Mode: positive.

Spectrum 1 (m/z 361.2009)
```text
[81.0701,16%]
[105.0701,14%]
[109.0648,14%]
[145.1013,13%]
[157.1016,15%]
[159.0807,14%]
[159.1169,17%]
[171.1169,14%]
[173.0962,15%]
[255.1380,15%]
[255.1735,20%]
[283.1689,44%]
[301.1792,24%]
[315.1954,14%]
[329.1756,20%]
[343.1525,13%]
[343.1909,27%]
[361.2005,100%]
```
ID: Composition C21H29O5+; not identified further. (p = 1.00). tR 491 s.
Annotated peaks: m/z 361.2005 precursor; m/z 343.1909 C21H27O4+ loss of H2O; m/z 329.1756 C20H25O4+ loss of CH4O; m/z 315.1954 C20H27O3+ loss of CH2O2; m/z 301.1792 C19H25O3+ loss of C2H4O2; m/z 283.1689 C19H23O2+ loss of C2H6O3; m/z 255.1735 C18H23O+; m/z 255.1380 C17H19O2+; m/z 173.0962 C12H13O+; m/z 171.1169 C13H15+; m/z 159.1169 C12H15+; m/z 159.0807 C11H11O+; m/z 157.1016 C12H13+; m/z 109.0648 C7H9O+; m/z 105.0701 C8H9+; m/z 81.0701 C6H9+

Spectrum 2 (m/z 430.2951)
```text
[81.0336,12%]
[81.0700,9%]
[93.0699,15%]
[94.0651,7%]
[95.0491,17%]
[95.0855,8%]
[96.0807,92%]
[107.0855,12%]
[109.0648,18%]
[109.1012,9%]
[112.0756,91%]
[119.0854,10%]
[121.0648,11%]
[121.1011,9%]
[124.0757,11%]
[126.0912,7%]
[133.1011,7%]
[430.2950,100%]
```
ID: Composition C26H40NO4+; not identified further. (p = 1.00). tR 489 s.
Annotated peaks: m/z 430.2950 precursor; m/z 126.0912 C7H12NO+; m/z 124.0757 C7H10NO+; m/z 121.0648 C8H9O+; m/z 119.0854 C9H11+; m/z 112.0756 C6H10NO+; m/z 109.1012 C8H13+; m/z 109.0648 C7H9O+; m/z 107.0855 C8H11+; m/z 96.0807 C6H10N+; m/z 95.0855 C7H11+; m/z 95.0491 C6H7O+; m/z 94.0651 C6H8N+; m/z 93.0699 C7H9+; m/z 81.0700 C6H9+; m/z 81.0336 C5H5O+

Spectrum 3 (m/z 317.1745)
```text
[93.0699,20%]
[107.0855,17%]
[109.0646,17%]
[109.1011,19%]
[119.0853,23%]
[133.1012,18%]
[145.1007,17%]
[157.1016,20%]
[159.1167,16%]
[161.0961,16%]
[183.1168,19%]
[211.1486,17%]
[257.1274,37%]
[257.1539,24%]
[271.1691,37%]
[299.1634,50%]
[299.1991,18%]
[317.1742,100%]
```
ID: Composition C19H25O4+; not identified further. (p = 1.00). tR 492 s.
Annotated peaks: m/z 317.1742 precursor; m/z 299.1634 C19H23O3+ loss of H2O; m/z 271.1691 C18H23O2+ loss of CH2O2; m/z 257.1539 C17H21O2+ loss of C2H4O2; m/z 211.1486 C16H19+; m/z 183.1168 C14H15+; m/z 161.0961 C11H13O+; m/z 159.1167 C12H15+; m/z 157.1016 C12H13+; m/z 119.0853 C9H11+; m/z 109.1011 C8H13+; m/z 109.0646 C7H9O+; m/z 107.0855 C8H11+; m/z 93.0699 C7H9+

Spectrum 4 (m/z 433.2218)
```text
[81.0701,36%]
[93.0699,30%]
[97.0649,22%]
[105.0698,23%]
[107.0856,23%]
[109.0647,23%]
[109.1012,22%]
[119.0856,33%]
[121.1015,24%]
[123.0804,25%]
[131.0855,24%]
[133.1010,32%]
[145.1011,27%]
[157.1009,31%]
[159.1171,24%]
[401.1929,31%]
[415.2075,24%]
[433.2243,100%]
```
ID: Likely formula C24H32O7 ([M+H]+, ion C24H33O7+). (p = 0.71). tR 520 s.
Annotated peaks: m/z 433.2243 precursor; m/z 159.1171 C12H15+; m/z 157.1009 C12H13+; m/z 131.0855 C10H11+; m/z 123.0804 C8H11O+; m/z 119.0856 C9H11+; m/z 109.1012 C8H13+; m/z 109.0647 C7H9O+; m/z 107.0856 C8H11+; m/z 105.0698 C8H9+; m/z 97.0649 C6H9O+; m/z 93.0699 C7H9+; m/z 81.0701 C6H9+

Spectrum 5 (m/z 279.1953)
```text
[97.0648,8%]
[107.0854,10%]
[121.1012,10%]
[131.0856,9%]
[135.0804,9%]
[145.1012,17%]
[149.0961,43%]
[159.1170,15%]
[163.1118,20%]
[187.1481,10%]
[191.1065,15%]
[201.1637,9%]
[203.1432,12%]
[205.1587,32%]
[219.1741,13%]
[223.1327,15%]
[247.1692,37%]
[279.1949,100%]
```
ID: Composition C17H27O3+; not identified further. (p = 1.00). tR 510 s.
Annotated peaks: m/z 279.1949 precursor; m/z 247.1692 C16H23O2+ loss of CH4O; m/z 223.1327 C13H19O3+ loss of C4H8; m/z 219.1741 C15H23O+ loss of C2H4O2; m/z 205.1587 C14H21O+ loss of C3H6O2; m/z 203.1432 C14H19O+ loss of C3H8O2; m/z 201.1637 C15H21+ loss of C2H6O3; m/z 191.1065 C12H15O2+ loss of C5H12O; m/z 187.1481 C14H19+ loss of C3H8O3; m/z 163.1118 C11H15O+; m/z 159.1170 C12H15+; m/z 149.0961 C10H13O+; m/z 131.0856 C10H11+; m/z 107.0854 C8H11+; m/z 97.0648 C6H9O+

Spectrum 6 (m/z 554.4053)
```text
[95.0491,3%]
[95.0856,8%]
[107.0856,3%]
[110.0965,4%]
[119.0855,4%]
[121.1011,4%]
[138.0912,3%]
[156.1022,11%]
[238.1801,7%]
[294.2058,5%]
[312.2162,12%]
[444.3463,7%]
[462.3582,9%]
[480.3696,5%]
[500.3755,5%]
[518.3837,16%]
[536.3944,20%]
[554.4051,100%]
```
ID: Likely formula C31H55NO7 ([M+H]+, ion C31H56NO7+). (p = 0.87). tR 503 s.
Annotated peaks: m/z 554.4051 precursor; m/z 536.3944 C31H54NO6+ loss of H2O; m/z 518.3837 C31H52NO5+ loss of 2 H2O; m/z 480.3696 C28H50NO5+ loss of C3H6O2; m/z 462.3582 C28H48NO4+ loss of C3H8O3; m/z 444.3463 C28H46NO3+; m/z 312.2162 C17H30NO4+; m/z 294.2058 C17H28NO3+; m/z 238.1801 C14H24NO2+; m/z 156.1022 C8H14NO2+; m/z 138.0912 C8H12NO+; m/z 119.0855 C9H11+; m/z 110.0965 C7H12N+; m/z 107.0856 C8H11+; m/z 95.0856 C7H11+; m/z 95.0491 C6H7O+

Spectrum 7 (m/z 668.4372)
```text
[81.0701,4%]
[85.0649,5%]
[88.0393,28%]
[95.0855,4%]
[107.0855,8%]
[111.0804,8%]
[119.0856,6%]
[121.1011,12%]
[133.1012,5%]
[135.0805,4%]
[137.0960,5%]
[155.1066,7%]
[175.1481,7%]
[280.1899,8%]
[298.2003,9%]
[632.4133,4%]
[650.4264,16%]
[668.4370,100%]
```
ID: Composition C36H62NO10+; not identified further. (p = 0.99). tR 495 s.
Annotated peaks: m/z 668.4370 precursor; m/z 650.4264 C36H60NO9+ loss of H2O; m/z 632.4133 C36H58NO8+ loss of 2 H2O; m/z 298.2003 C16H28NO4+; m/z 280.1899 C16H26NO3+; m/z 175.1481 C13H19+; m/z 155.1066 C9H15O2+; m/z 137.0960 C9H13O+; m/z 119.0856 C9H11+; m/z 111.0804 C7H11O+; m/z 107.0855 C8H11+; m/z 95.0855 C7H11+; m/z 88.0393 C3H6NO2+; m/z 85.0649 C5H9O+; m/z 81.0701 C6H9+

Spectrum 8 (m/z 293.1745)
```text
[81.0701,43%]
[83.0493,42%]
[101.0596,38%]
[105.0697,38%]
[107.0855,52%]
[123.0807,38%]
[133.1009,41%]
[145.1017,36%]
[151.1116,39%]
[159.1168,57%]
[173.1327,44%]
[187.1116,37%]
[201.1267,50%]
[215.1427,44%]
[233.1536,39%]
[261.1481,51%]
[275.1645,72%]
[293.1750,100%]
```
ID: Composition C17H25O4+; not identified further. (p = 0.99). tR 520 s.
Annotated peaks: m/z 293.1750 precursor; m/z 275.1645 C17H23O3+ loss of H2O; m/z 261.1481 C16H21O3+ loss of CH4O; m/z 233.1536 C15H21O2+ loss of C2H4O2; m/z 215.1427 C15H19O+ loss of C2H6O3; m/z 201.1267 C14H17O+ loss of C3H8O3; m/z 187.1116 C13H15O+; m/z 173.1327 C13H17+; m/z 159.1168 C12H15+; m/z 151.1116 C10H15O+; m/z 123.0807 C8H11O+; m/z 107.0855 C8H11+; m/z 105.0697 C8H9+; m/z 101.0596 C5H9O2+; m/z 83.0493 C5H7O+; m/z 81.0701 C6H9+

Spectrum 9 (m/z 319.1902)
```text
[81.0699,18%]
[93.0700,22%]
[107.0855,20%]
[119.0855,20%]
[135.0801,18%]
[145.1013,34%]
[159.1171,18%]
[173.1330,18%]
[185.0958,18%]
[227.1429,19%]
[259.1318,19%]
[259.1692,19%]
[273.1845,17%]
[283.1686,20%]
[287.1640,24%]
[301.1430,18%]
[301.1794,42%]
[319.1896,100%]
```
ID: Composition C19H27O4+; not identified further. (p = 1.00). tR 511 s.
Annotated peaks: m/z 319.1896 precursor; m/z 301.1794 C19H25O3+ loss of H2O; m/z 287.1640 C18H23O3+ loss of CH4O; m/z 283.1686 C19H23O2+ loss of 2 H2O; m/z 273.1845 C18H25O2+ loss of CH2O2; m/z 259.1692 C17H23O2+ loss of C2H4O2; m/z 259.1318 C16H19O3+ loss of C3H8O; m/z 227.1429 C16H19O+ loss of C3H8O3; m/z 185.0958 C13H13O+; m/z 173.1330 C13H17+; m/z 159.1171 C12H15+; m/z 119.0855 C9H11+; m/z 107.0855 C8H11+; m/z 93.0700 C7H9+; m/z 81.0699 C6H9+

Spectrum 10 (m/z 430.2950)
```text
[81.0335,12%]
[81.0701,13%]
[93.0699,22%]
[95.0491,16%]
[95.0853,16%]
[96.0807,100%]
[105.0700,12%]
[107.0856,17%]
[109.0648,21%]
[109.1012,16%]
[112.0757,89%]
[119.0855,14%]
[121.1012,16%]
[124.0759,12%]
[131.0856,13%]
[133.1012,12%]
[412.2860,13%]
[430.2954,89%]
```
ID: Composition C26H40NO4+; not identified further. (p = 1.00). tR 523 s.
Annotated peaks: m/z 430.2954 precursor; m/z 131.0856 C10H11+; m/z 124.0759 C7H10NO+; m/z 119.0855 C9H11+; m/z 112.0757 C6H10NO+; m/z 109.1012 C8H13+; m/z 109.0648 C7H9O+; m/z 107.0856 C8H11+; m/z 105.0700 C8H9+; m/z 96.0807 C6H10N+; m/z 95.0853 C7H11+; m/z 95.0491 C6H7O+; m/z 93.0699 C7H9+; m/z 81.0701 C6H9+; m/z 81.0335 C5H5O+

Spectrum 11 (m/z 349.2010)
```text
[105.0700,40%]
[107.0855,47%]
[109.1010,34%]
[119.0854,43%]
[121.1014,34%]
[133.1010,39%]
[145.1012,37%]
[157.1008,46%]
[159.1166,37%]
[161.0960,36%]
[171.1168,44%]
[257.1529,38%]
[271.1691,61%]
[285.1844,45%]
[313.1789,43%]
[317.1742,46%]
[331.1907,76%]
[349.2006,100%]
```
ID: Composition C20H29O5+; not identified further. (p = 1.00). tR 514 s.
Annotated peaks: m/z 349.2006 precursor; m/z 331.1907 C20H27O4+ loss of H2O; m/z 317.1742 C19H25O4+ loss of CH4O; m/z 313.1789 C20H25O3+ loss of 2 H2O; m/z 285.1844 C19H25O2+ loss of CH2O2 + H2O; m/z 271.1691 C18H23O2+ loss of C2H6O3; m/z 257.1529 C17H21O2+ loss of C3H8O3; m/z 171.1168 C13H15+; m/z 161.0960 C11H13O+; m/z 159.1166 C12H15+; m/z 157.1008 C12H13+; m/z 119.0854 C9H11+; m/z 109.1010 C8H13+; m/z 107.0855 C8H11+; m/z 105.0700 C8H9+

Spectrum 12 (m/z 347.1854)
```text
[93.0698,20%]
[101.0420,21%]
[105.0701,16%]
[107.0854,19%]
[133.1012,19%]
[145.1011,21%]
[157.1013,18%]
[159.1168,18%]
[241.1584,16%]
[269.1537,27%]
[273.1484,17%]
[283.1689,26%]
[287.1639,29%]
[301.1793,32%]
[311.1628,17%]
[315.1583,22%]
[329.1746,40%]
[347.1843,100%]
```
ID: Composition C20H27O5+; not identified further. (p = 1.00). tR 509 s.
Annotated peaks: m/z 347.1843 precursor; m/z 329.1746 C20H25O4+ loss of H2O; m/z 315.1583 C19H23O4+ loss of CH4O; m/z 301.1793 C19H25O3+ loss of CH2O2; m/z 287.1639 C18H23O3+ loss of C2H4O2; m/z 283.1689 C19H23O2+ loss of CH2O2 + H2O; m/z 273.1484 C17H21O3+ loss of C3H6O2; m/z 269.1537 C18H21O2+ loss of C2H6O3; m/z 241.1584 C17H21O+; m/z 159.1168 C12H15+; m/z 157.1013 C12H13+; m/z 107.0854 C8H11+; m/z 105.0701 C8H9+; m/z 93.0698 C7H9+

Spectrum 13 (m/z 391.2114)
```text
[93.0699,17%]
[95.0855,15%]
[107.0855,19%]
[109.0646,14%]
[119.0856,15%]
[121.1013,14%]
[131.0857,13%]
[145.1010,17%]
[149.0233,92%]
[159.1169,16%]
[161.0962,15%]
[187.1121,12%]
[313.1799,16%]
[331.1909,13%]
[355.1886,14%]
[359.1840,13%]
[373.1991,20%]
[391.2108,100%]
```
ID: Composition C22H31O6+; not identified further. (p = 1.00). tR 505 s.
Annotated peaks: m/z 391.2108 precursor; m/z 359.1840 C21H27O5+ loss of CH4O; m/z 331.1909 C20H27O4+ loss of C2H4O2; m/z 313.1799 C20H25O3+ loss of C2H6O3; m/z 187.1121 C13H15O+; m/z 161.0962 C11H13O+; m/z 159.1169 C12H15+; m/z 149.0233 C8H5O3+; m/z 131.0857 C10H11+; m/z 119.0856 C9H11+; m/z 109.0646 C7H9O+; m/z 107.0855 C8H11+; m/z 95.0855 C7H11+; m/z 93.0699 C7H9+

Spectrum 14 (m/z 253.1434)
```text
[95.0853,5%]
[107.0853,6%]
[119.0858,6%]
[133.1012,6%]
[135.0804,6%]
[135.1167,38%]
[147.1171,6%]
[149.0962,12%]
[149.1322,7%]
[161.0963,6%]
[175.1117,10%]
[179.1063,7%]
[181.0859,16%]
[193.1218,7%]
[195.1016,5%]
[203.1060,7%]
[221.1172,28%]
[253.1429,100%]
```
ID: Likely formula C14H20O4 ([M+H]+, ion C14H21O4+). (p = 0.87). tR 516 s.
Annotated peaks: m/z 253.1429 precursor; m/z 221.1172 C13H17O3+ loss of CH4O; m/z 203.1060 C13H15O2+ loss of CH6O2; m/z 195.1016 C11H15O3+ loss of C3H6O; m/z 193.1218 C12H17O2+ loss of C2H4O2; m/z 181.0859 C10H13O3+ loss of C4H8O; m/z 179.1063 C11H15O2+ loss of C3H6O2; m/z 175.1117 C12H15O+ loss of C2H6O3; m/z 161.0963 C11H13O+ loss of C3H8O3; m/z 149.1322 C11H17+; m/z 149.0962 C10H13O+; m/z 147.1171 C11H15+; m/z 135.1167 C10H15+; m/z 119.0858 C9H11+; m/z 107.0853 C8H11+; m/z 95.0853 C7H11+

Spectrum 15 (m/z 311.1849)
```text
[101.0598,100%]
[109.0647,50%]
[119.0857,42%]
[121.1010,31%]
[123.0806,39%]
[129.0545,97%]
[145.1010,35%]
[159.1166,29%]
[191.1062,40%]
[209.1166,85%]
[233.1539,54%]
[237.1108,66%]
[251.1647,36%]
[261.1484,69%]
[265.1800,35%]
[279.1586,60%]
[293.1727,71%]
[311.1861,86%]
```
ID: Composition C17H27O5+; not identified further. (p = 0.90). tR 511 s.
Annotated peaks: m/z 311.1861 precursor; m/z 279.1586 C16H23O4+ loss of CH4O; m/z 265.1800 C16H25O3+ loss of CH2O2; m/z 261.1484 C16H21O3+ loss of CH6O2; m/z 251.1647 C15H23O3+ loss of C2H4O2; m/z 233.1539 C15H21O2+ loss of C2H6O3; m/z 209.1166 C12H17O3+; m/z 191.1062 C12H15O2+; m/z 159.1166 C12H15+; m/z 129.0545 C6H9O3+; m/z 123.0806 C8H11O+; m/z 119.0857 C9H11+; m/z 109.0647 C7H9O+; m/z 101.0598 C5H9O2+

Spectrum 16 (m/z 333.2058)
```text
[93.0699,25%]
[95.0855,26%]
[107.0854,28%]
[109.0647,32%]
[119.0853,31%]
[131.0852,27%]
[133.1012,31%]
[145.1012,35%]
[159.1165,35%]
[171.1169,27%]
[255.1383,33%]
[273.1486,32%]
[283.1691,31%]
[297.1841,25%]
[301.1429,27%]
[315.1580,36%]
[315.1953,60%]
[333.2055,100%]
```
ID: Composition C20H29O4+; not identified further. (p = 1.00). tR 518 s.
Annotated peaks: m/z 333.2055 precursor; m/z 315.1953 C20H27O3+ loss of H2O; m/z 297.1841 C20H25O2+ loss of 2 H2O; m/z 283.1691 C19H23O2+ loss of CH6O2; m/z 273.1486 C17H21O3+ loss of C3H8O; m/z 255.1383 C17H19O2+ loss of C3H10O2; m/z 171.1169 C13H15+; m/z 159.1165 C12H15+; m/z 131.0852 C10H11+; m/z 119.0853 C9H11+; m/z 109.0647 C7H9O+; m/z 107.0854 C8H11+; m/z 95.0855 C7H11+; m/z 93.0699 C7H9+

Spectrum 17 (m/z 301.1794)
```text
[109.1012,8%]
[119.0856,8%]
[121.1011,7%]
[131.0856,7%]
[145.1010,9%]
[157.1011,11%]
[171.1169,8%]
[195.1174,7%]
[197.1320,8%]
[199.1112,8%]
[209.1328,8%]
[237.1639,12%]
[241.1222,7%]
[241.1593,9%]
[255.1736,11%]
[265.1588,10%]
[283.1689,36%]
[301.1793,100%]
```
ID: Composition C19H25O3+; not identified further. (p = 1.00). tR 514 s.
Annotated peaks: m/z 301.1793 precursor; m/z 283.1689 C19H23O2+ loss of H2O; m/z 265.1588 C19H21O+ loss of 2 H2O; m/z 255.1736 C18H23O+ loss of CH2O2; m/z 241.1593 C17H21O+ loss of C2H4O2; m/z 241.1222 C16H17O2+ loss of C3H8O; m/z 237.1639 C18H21+ loss of CH2O2 + H2O; m/z 209.1328 C16H17+ loss of C3H8O3; m/z 199.1112 C14H15O+; m/z 197.1320 C15H17+; m/z 195.1174 C15H15+; m/z 171.1169 C13H15+; m/z 157.1011 C12H13+; m/z 131.0856 C10H11+; m/z 119.0856 C9H11+; m/z 109.1012 C8H13+

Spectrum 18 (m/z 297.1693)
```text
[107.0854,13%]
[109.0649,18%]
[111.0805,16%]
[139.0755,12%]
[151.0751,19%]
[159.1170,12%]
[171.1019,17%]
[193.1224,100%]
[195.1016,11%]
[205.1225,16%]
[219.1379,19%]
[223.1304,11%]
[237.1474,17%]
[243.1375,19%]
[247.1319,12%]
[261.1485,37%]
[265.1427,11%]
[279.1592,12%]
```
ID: Composition C16H25O5+; not identified further. (p = 1.00). tR 492 s.
Annotated peaks: m/z 279.1592 C16H23O4+ loss of H2O; m/z 265.1427 C15H21O4+ loss of CH4O; m/z 261.1485 C16H21O3+ loss of 2 H2O; m/z 247.1319 C15H19O3+ loss of CH6O2; m/z 243.1375 C16H19O2+ loss of 3 H2O; m/z 219.1379 C14H19O2+ loss of C2H6O3; m/z 205.1225 C13H17O2+ loss of C3H8O3; m/z 195.1016 C11H15O3+; m/z 193.1224 C12H17O2+; m/z 171.1019 C9H15O3+; m/z 159.1170 C12H15+; m/z 151.0751 C9H11O2+; m/z 139.0755 C8H11O2+; m/z 111.0805 C7H11O+; m/z 109.0649 C7H9O+; m/z 107.0854 C8H11+

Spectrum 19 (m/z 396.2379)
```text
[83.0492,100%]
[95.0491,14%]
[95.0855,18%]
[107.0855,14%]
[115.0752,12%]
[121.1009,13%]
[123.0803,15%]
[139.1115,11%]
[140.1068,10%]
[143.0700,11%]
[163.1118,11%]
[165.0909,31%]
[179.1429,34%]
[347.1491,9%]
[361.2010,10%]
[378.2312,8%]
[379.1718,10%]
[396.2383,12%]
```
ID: Composition C21H34NO6+; not identified further. (p = 1.00). tR 489 s.
Annotated peaks: m/z 396.2383 precursor; m/z 361.2010 C21H29O5+ loss of H2O + NH3; m/z 179.1429 C12H19O+; m/z 165.0909 C10H13O2+; m/z 163.1118 C11H15O+; m/z 143.0700 C7H11O3+; m/z 140.1068 C8H14NO+; m/z 139.1115 C9H15O+; m/z 123.0803 C8H11O+; m/z 115.0752 C6H11O2+; m/z 107.0855 C8H11+; m/z 95.0855 C7H11+; m/z 95.0491 C6H7O+; m/z 83.0492 C5H7O+

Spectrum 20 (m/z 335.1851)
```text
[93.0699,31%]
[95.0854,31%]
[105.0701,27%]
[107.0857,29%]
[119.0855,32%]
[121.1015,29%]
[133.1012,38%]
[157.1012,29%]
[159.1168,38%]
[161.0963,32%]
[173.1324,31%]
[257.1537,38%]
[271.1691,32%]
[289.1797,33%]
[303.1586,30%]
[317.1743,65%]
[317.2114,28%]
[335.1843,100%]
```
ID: Composition C19H27O5+; not identified further. (p = 1.00). tR 517 s.
Annotated peaks: m/z 335.1843 precursor; m/z 317.1743 C19H25O4+ loss of H2O; m/z 303.1586 C18H23O4+ loss of CH4O; m/z 289.1797 C18H25O3+ loss of CH2O2; m/z 271.1691 C18H23O2+ loss of CH2O2 + H2O; m/z 257.1537 C17H21O2+ loss of C2H6O3; m/z 173.1324 C13H17+; m/z 161.0963 C11H13O+; m/z 159.1168 C12H15+; m/z 157.1012 C12H13+; m/z 119.0855 C9H11+; m/z 107.0857 C8H11+; m/z 105.0701 C8H9+; m/z 95.0854 C7H11+; m/z 93.0699 C7H9+

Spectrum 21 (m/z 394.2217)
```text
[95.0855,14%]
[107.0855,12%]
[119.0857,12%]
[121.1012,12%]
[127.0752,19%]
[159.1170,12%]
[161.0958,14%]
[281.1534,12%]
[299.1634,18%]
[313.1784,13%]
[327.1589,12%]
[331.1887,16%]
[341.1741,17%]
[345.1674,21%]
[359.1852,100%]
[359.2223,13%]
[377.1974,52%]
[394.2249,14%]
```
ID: Likely formula C21H28O6 ([M+NH4]+, ion C21H32NO6+). Likely class: Prenol lipids. (p = 0.97). tR 520 s.
Annotated peaks: m/z 394.2249 precursor; m/z 359.1852 C21H27O5+ loss of H2O + NH3; m/z 341.1741 C21H25O4+ loss of 2 H2O + NH3; m/z 327.1589 C20H23O4+ loss of CH9NO2; m/z 299.1634 C19H23O3+ loss of C2H9NO3; m/z 281.1534 C19H21O2+; m/z 161.0958 C11H13O+; m/z 159.1170 C12H15+; m/z 127.0752 C7H11O2+; m/z 119.0857 C9H11+; m/z 107.0855 C8H11+; m/z 95.0855 C7H11+

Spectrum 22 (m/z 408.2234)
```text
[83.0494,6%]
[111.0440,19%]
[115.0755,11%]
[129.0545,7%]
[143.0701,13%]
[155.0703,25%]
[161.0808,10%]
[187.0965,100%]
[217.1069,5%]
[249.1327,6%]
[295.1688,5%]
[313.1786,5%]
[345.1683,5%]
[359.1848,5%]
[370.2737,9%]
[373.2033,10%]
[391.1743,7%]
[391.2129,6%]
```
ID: Likely formula C18H30O9 ([M+NH4]+, ion C18H34NO9+). Likely class: Carboxylic acids and derivatives. (p = 0.95). tR 511 s.
Annotated peaks: m/z 249.1327 C11H21O6+; m/z 217.1069 C10H17O5+; m/z 187.0965 C9H15O4+; m/z 161.0808 C7H13O4+; m/z 155.0703 C8H11O3+; m/z 143.0701 C7H11O3+; m/z 129.0545 C6H9O3+; m/z 115.0755 C6H11O2+; m/z 111.0440 C6H7O2+; m/z 83.0494 C5H7O+
Possible structures for C18H30O9 [M+NH4]+ (probability): COC(=O)CCCCC(=O)OCCOCCOC(=O)CCCCC(=O)OC (in silico) 0.16; CCCC(C(=O)OC)C(=O)OCCOCCOC(=O)C(CCC)C(=O)OC 0.05; COC(=O)C(C(=O)OCCOCCOC(=O)C(C(=O)OC)C(C)C)C(C)C 0.05; other 0.74

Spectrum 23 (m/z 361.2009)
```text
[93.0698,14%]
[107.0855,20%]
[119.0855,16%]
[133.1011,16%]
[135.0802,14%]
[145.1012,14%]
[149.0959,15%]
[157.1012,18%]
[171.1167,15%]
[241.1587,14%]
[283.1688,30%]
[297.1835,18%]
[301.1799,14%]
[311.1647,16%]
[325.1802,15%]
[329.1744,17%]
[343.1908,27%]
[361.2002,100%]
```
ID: Composition C21H29O5+; not identified further. (p = 0.99). tR 517 s.
Annotated peaks: m/z 361.2002 precursor; m/z 343.1908 C21H27O4+ loss of H2O; m/z 329.1744 C20H25O4+ loss of CH4O; m/z 325.1802 C21H25O3+ loss of 2 H2O; m/z 311.1647 C20H23O3+ loss of CH6O2; m/z 301.1799 C19H25O3+ loss of C2H4O2; m/z 283.1688 C19H23O2+ loss of C2H6O3; m/z 241.1587 C17H21O+; m/z 171.1167 C13H15+; m/z 157.1012 C12H13+; m/z 149.0959 C10H13O+; m/z 119.0855 C9H11+; m/z 107.0855 C8H11+; m/z 93.0698 C7H9+

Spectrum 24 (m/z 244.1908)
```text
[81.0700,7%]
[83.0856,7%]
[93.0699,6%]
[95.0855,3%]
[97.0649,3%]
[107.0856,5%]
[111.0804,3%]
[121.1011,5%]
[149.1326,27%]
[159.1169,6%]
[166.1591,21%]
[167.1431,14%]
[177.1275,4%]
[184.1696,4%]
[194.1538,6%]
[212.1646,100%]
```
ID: Likely formula C13H25NO3 ([M+H]+, ion C13H26NO3+). Likely class: Fatty Acyls. (p = 1.00). tR 498 s.
Annotated peaks: m/z 212.1646 C12H22NO2+ loss of CH4O; m/z 194.1538 C12H20NO+ loss of CH6O2; m/z 184.1696 C11H22NO+ loss of C2H4O2; m/z 167.1431 C11H19O+ loss of C2H7NO2; m/z 166.1591 C11H20N+ loss of C2H6O3; m/z 159.1169 C12H15+ loss of CH11NO3; m/z 149.1326 C11H17+ loss of C2H9NO3; m/z 107.0856 C8H11+; m/z 93.0699 C7H9+; m/z 83.0856 C6H11+; m/z 81.0700 C6H9+

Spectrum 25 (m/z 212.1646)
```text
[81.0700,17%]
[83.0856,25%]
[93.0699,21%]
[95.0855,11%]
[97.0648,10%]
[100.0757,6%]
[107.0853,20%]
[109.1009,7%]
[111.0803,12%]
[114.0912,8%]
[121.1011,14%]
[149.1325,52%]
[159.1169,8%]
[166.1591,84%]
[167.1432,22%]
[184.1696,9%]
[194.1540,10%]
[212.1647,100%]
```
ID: Composition C12H22NO2+; not identified further. (p = 1.00). tR 498 s.
Annotated peaks: m/z 212.1647 precursor; m/z 194.1540 C12H20NO+ loss of H2O; m/z 184.1696 C11H22NO+ loss of CO; m/z 167.1432 C11H19O+ loss of CH3NO; m/z 166.1591 C11H20N+ loss of CH2O2; m/z 159.1169 C12H15+ loss of 2 H2O + NH3; m/z 149.1325 C11H17+ loss of CH5NO2; m/z 114.0912 C6H12NO+ loss of C6H10O; m/z 111.0803 C7H11O+; m/z 109.1009 C8H13+; m/z 107.0853 C8H11+; m/z 100.0757 C5H10NO+; m/z 97.0648 C6H9O+; m/z 95.0855 C7H11+; m/z 93.0699 C7H9+; m/z 83.0856 C6H11+; m/z 81.0700 C6H9+

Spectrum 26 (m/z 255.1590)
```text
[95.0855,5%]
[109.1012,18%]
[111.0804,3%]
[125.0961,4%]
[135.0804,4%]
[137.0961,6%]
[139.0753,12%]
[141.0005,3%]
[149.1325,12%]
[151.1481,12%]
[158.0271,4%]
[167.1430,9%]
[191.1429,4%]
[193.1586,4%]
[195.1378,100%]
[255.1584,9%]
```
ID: Composition C14H23O4+; not identified further. (p = 0.99). tR 507 s.
Annotated peaks: m/z 255.1584 precursor; m/z 195.1378 C12H19O2+ loss of C2H4O2; m/z 193.1586 C13H21O+ loss of CH2O3; m/z 191.1429 C13H19O+ loss of CH2O2 + H2O; m/z 167.1430 C11H19O+ loss of C3H4O3; m/z 151.1481 C11H19+; m/z 149.1325 C11H17+; m/z 139.0753 C8H11O2+; m/z 137.0961 C9H13O+; m/z 125.0961 C8H13O+; m/z 109.1012 C8H13+; m/z 95.0855 C7H11+

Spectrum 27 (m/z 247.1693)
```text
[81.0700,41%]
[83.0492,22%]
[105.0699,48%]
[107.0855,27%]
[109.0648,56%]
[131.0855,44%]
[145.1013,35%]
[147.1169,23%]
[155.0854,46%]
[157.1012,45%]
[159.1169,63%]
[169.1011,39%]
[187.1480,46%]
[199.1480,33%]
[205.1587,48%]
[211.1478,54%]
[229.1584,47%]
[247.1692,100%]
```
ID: Composition C16H23O2+; not identified further. (p = 1.00). tR 516 s.
Annotated peaks: m/z 247.1692 precursor; m/z 229.1584 C16H21O+ loss of H2O; m/z 211.1478 C16H19+ loss of 2 H2O; m/z 205.1587 C14H21O+ loss of C2H2O; m/z 199.1480 C15H19+ loss of CH4O2; m/z 187.1480 C14H19+ loss of C2H4O2; m/z 169.1011 C13H13+ loss of C3H10O2; m/z 159.1169 C12H15+ loss of C4H8O2; m/z 157.1012 C12H13+ loss of C4H10O2; m/z 147.1169 C11H15+; m/z 131.0855 C10H11+; m/z 109.0648 C7H9O+; m/z 107.0855 C8H11+; m/z 105.0699 C8H9+; m/z 83.0492 C5H7O+; m/z 81.0700 C6H9+

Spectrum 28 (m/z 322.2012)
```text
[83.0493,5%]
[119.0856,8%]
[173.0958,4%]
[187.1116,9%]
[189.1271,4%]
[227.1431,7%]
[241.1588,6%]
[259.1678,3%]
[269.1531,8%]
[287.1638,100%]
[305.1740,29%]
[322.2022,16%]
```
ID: Level 3: related to the [M+NH4]+ ion of Psilostachyin B, C=C1C(=O)OC2C1CCC(C)=C1CCC(=O)OC12C, with +C3H6 (+42.0470 Da). Ion C18H28NO4+, neutral C18H24O4. The formula is firmer than the structure. tR 510 s.
Annotated peaks: m/z 322.2022 precursor; m/z 305.1740 C18H25O4+ loss of NH3; m/z 287.1638 C18H23O3+ loss of H2O + NH3; m/z 269.1531 C18H21O2+ loss of 2 H2O + NH3; m/z 241.1588 C17H21O+ loss of CH7NO3; m/z 227.1431 C16H19O+ loss of C2H9NO3; m/z 189.1271 C13H17O+; m/z 187.1116 C13H15O+; m/z 119.0856 C9H11+

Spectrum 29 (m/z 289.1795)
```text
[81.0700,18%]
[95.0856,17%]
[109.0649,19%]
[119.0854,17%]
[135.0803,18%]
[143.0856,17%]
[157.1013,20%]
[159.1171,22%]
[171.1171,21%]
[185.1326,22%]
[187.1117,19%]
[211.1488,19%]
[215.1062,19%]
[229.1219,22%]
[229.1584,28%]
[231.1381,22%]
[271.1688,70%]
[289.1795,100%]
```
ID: Composition C18H25O3+; not identified further. (p = 0.98). tR 506 s.
Annotated peaks: m/z 289.1795 precursor; m/z 271.1688 C18H23O2+ loss of H2O; m/z 231.1381 C15H19O2+ loss of C3H6O; m/z 229.1584 C16H21O+ loss of C2H4O2; m/z 229.1219 C15H17O2+ loss of C3H8O; m/z 215.1062 C14H15O2+ loss of C4H10O; m/z 211.1488 C16H19+ loss of C2H6O3; m/z 187.1117 C13H15O+; m/z 185.1326 C14H17+; m/z 171.1171 C13H15+; m/z 159.1171 C12H15+; m/z 157.1013 C12H13+; m/z 143.0856 C11H11+; m/z 119.0854 C9H11+; m/z 109.0649 C7H9O+; m/z 95.0856 C7H11+; m/z 81.0700 C6H9+

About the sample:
Source given for the study: environmental samples
Mass spectrometer: Q Exactive
Preparation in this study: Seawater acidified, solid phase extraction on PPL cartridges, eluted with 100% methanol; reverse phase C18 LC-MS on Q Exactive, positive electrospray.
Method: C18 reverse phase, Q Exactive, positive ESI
Extract: solid phase extraction (PPL), methanol
Material: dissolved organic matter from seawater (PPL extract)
Project: Lab ETNP 2017 and 2018
